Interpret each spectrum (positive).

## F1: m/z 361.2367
81.0701 (71, C6H9+), 95.0855 (84, C7H11+), 107.0856 (38), 109.1014 (47, C8H13+), 121.1012 (53, C9H13+), 123.1167 (31), 137.0598 (999, C8H9O2+), 138.0630 (83), 153.0913 (33), 163.0755 (79, C10H11O2+), 167.1060 (34), 265.2150 (33), 275.2003 (127, C18H27O2+ (C4H6O2 lost)), 293.2108 (249, C18H29O3+ (C4H4O lost)), 294.2144 (60), 325.2372 (103), 326.2393 (35), 361.2349 (62, C22H33O4+ (precursor))
Result: Ion formula C22H33O4+; adduct and structure open. Estimated probability 0.99. Retention time: 5.1 min.

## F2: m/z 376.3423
57.0705 (454, C4H9+), 69.0703 (804, C5H9+), 81.0701 (771, C6H9+), 83.0857 (817, C6H11+), 89.0599 (462), 95.0856 (933, C7H11+), 97.1013 (999, C7H13+), 109.1011 (579, C8H13+), 111.1168 (390, C8H15+), 121.1012 (464, C9H13+), 123.0437 (444), 135.1167 (529, C10H15+), 137.0808 (480, C5H13O4+), 149.1326 (460, C11H17+), 161.1327 (388, C12H17+), 177.0910 (482), 263.2371 (506, C18H31O+), 323.2590 (540)
Result: Ion C21H46NO4+, likely [M+NH4]+ of C21H42O4; structure open. Estimated probability 0.91. Retention time: 5.1 min.

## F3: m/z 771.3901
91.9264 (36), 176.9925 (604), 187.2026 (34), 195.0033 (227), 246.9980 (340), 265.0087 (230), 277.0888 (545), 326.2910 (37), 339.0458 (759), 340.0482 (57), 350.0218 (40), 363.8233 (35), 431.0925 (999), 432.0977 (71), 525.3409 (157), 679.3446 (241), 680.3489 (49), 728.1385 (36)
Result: Unknown. Retention time: 5.1 min.

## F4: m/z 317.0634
57.0341 (92, C3H5O+), 76.0396 (229), 81.0337 (146, C5H5O+), 81.0701 (106, C6H9+), 85.0286 (103, C4H5O2+), 95.0856 (110, C7H11+), 97.0285 (82, C5H5O2+), 98.9843 (999, H4O4P+), 109.0285 (488, C6H5O2+), 109.1012 (115, C8H13+), 127.0390 (179, C6H7O3+), 149.0597 (208, C9H9O2+), 150.0632 (171), 171.0053 (108, C3H8O6P+), 173.0210 (207, C3H10O6P+), 207.0055 (430, C6H8O6P+), 243.0268 (82, C6H12O8P+ (C3H6O2 lost)), 271.2048 (114)
Result: Ion formula C9H18O10P+; adduct and structure open. Estimated probability 1.00. Retention time: 5.1 min.

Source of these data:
Organism or sample type: Mus musculus
Instrument: Q Exactive
Material: feces
Strain: C57BL/6N
Method: C18 UHPLC, Q Exactive, positive mode
Dataset: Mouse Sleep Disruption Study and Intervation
